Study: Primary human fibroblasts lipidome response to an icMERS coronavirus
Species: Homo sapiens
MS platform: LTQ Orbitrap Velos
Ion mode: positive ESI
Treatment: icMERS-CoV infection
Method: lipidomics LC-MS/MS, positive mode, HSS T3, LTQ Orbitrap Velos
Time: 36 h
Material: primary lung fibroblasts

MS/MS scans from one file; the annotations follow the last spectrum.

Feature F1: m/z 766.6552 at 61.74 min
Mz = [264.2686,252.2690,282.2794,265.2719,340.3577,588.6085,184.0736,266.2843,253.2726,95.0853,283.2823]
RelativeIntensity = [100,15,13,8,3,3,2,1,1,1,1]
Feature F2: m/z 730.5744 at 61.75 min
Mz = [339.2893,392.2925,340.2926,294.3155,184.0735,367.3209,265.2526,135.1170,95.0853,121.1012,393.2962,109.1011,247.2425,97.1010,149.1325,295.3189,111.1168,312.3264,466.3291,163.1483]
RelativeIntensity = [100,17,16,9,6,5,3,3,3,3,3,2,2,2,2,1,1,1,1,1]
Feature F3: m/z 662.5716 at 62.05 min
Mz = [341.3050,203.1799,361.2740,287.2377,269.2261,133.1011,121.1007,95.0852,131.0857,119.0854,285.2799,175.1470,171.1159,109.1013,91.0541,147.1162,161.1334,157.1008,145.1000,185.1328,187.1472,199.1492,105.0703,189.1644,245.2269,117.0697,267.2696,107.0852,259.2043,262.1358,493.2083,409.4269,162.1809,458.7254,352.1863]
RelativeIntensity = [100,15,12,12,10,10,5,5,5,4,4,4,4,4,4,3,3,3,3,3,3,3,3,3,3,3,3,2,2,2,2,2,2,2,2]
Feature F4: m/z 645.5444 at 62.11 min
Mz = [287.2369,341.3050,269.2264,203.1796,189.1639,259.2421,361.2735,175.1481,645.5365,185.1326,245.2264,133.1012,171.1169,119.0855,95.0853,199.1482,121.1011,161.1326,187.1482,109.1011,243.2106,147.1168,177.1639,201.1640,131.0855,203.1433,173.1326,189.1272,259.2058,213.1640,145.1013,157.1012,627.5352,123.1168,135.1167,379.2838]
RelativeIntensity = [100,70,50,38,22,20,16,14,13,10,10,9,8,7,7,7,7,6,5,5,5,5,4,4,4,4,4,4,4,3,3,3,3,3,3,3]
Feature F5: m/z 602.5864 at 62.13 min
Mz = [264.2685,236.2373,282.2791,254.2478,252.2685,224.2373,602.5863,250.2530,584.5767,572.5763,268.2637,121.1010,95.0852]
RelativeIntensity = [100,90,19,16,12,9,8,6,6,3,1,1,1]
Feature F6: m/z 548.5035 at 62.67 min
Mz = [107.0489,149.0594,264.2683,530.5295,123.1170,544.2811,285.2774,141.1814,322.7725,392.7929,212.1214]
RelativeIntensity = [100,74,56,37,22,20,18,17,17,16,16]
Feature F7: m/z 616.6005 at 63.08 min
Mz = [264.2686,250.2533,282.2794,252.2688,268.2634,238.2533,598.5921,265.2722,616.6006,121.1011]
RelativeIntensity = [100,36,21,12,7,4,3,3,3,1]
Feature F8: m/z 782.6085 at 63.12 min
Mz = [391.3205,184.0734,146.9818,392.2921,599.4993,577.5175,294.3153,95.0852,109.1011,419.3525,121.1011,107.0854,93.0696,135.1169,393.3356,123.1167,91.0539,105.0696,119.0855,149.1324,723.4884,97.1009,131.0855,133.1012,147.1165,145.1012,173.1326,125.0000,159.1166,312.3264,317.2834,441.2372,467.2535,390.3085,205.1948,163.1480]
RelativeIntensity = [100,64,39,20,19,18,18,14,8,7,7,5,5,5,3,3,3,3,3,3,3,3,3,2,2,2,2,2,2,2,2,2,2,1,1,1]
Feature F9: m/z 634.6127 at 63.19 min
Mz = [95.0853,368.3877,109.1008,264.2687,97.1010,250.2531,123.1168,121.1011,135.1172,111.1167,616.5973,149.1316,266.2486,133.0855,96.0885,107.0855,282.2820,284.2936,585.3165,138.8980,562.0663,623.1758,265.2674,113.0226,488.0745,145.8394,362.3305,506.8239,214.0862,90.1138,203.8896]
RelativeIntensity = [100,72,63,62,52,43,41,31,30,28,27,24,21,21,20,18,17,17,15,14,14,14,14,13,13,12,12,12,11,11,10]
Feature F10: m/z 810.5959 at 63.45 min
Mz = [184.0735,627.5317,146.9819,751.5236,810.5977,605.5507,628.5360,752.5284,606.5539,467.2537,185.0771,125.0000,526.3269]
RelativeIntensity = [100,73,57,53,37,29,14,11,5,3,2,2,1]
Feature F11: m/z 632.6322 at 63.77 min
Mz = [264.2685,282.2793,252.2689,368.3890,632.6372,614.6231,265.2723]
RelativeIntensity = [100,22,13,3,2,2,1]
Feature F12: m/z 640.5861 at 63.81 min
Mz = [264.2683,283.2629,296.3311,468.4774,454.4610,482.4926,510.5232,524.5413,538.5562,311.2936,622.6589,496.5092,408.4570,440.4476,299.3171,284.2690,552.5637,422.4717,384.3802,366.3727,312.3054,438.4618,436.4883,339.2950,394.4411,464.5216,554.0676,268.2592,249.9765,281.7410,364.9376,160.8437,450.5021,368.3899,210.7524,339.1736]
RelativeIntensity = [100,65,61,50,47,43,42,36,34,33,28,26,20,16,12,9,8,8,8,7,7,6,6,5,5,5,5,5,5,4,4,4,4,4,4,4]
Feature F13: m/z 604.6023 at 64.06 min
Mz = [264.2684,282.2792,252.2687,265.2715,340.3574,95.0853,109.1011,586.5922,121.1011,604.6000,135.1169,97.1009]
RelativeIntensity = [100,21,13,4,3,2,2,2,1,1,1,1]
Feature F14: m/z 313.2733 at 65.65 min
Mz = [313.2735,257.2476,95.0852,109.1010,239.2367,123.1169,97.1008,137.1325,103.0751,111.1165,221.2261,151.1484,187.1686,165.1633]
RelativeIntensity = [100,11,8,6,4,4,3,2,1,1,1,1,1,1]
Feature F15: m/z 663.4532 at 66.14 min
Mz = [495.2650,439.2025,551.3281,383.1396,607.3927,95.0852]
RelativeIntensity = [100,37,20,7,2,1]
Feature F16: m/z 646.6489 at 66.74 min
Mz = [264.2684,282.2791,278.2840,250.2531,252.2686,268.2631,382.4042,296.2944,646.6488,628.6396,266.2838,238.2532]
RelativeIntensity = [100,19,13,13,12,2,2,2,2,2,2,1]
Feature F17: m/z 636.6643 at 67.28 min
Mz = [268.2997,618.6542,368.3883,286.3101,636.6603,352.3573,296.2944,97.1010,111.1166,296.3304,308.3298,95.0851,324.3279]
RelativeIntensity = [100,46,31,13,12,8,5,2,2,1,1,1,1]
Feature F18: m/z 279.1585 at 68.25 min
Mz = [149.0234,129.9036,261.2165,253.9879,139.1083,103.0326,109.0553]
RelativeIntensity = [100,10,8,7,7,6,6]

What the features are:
F1 (766.6552): Assigned ions: 282.2794 C18H36NO+, 264.2686 C18H34N+, 252.2690 C17H34N+. Likely formula C46H89NO8 ([M+H-H2O]+, ion C46H88NO7+).
F2 (730.5744): Main product ions: 392.2925 C20H43NO4P+, 339.2893 C21H39O3+, 294.3155 C20H40N+. Ion formula C41H81NO7P+; adduct and structure open. Likely class: Glycerophospholipids.
F3 (662.5716): Fragment formulas: 361.2740 C23H37O3+, 341.3050 C21H41O3+, 287.2377 C20H31O+, 269.2261 C20H29+, 203.1799 C15H23+, 133.1011 C10H13+. DG 18:0_20:4, C41H72O5, [M+NH4]+ (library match).
F4 (645.5444): Likely formula C41H72O5 ([M+H]+, ion C41H73O5+).
F5 (602.5864): ceramide; Cer 40:2;O2; C40H77NO3; [M+H-H2O]+.
F6 (548.5035): Fragments: 264.2683 C18H34N+, 149.0594 C9H9O2+, 107.0489 C7H7O+. Ion formula C35H66NO3+; adduct and structure open.
F7 (616.6005): ceramide; Cer 41:2;O2; C41H79NO3; [M+H-H2O]+.
F8 (782.6085): Fragment formulas: 577.5175 C37H69O4+, 392.2921 C20H43NO4P+, 391.3205 C25H43O3+, 184.0734 C5H15NO4P+. Ion formula C45H85NO7P+; adduct and structure open.
F9 (634.6127): Likely formula C41H79NO3 ([M+H]+, ion C41H80NO3+).
F10 (810.5959): [M+Na]+ of PC 36:1, C44H86NO8P; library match, given at the level the spectrum supports.
F11 (632.6322): Level 3: Cer 18:1;O2/24:0 | C42H83NO3 | [M+H-H2O]+.
F12 (640.5861): Fragments: 283.2629 C18H35O2+, 264.2683 C18H34N+. Ion formula C39H78NO5+; adduct and structure open.
F13 (604.6023): [M+H-H2O]+ of Cer 18:1;O2/22:0, C40H79NO3 (rule-based lipid annotation).
F14 (313.2733): Ion formula C19H37O3+; adduct and structure open. Likely class: Glycerolipids.
F15 (663.4532): [M+H]+ of Tris(2,4-di-tert-butylphenyl)phosphate (C42H63O4P); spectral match. CC(C)(C)c1ccc(OP(=O)(Oc2ccc(C(C)(C)C)cc2C(C)(C)C)Oc2ccc(C(C)(C)C)cc2C(C)(C)C)c(C(C)(C)C)c1
F16 (646.6489): Fragments are those of a ceramide. Mass fits Cer 18:1;O2/25:0, C43H85NO3, as [M+H-H2O]+.
F17 (636.6643): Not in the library, but it fragments like Cer 42:0;O2 offset by -15.9949 = -O. That gives C42H85NO2 ([M+H]+). The formula is firmer than the structure.
F18 (279.1585): Likely formula C16H22O4 ([M+H]+, ion C16H23O4+).
Ranked candidates for C16H22O4 [M+H]+: Dibutyl phthalate, CCCCOC(=O)c1ccccc1C(=O)OCCCC (0.30); Diisobutyl phthalate, CC(C)COC(=O)c1ccccc1C(=O)OCC(C)C (0.06); Octyl hydrogen phthalate, CCCCCCCCOC(=O)c1ccccc1C(=O)O (0.05); none of these (0.59)
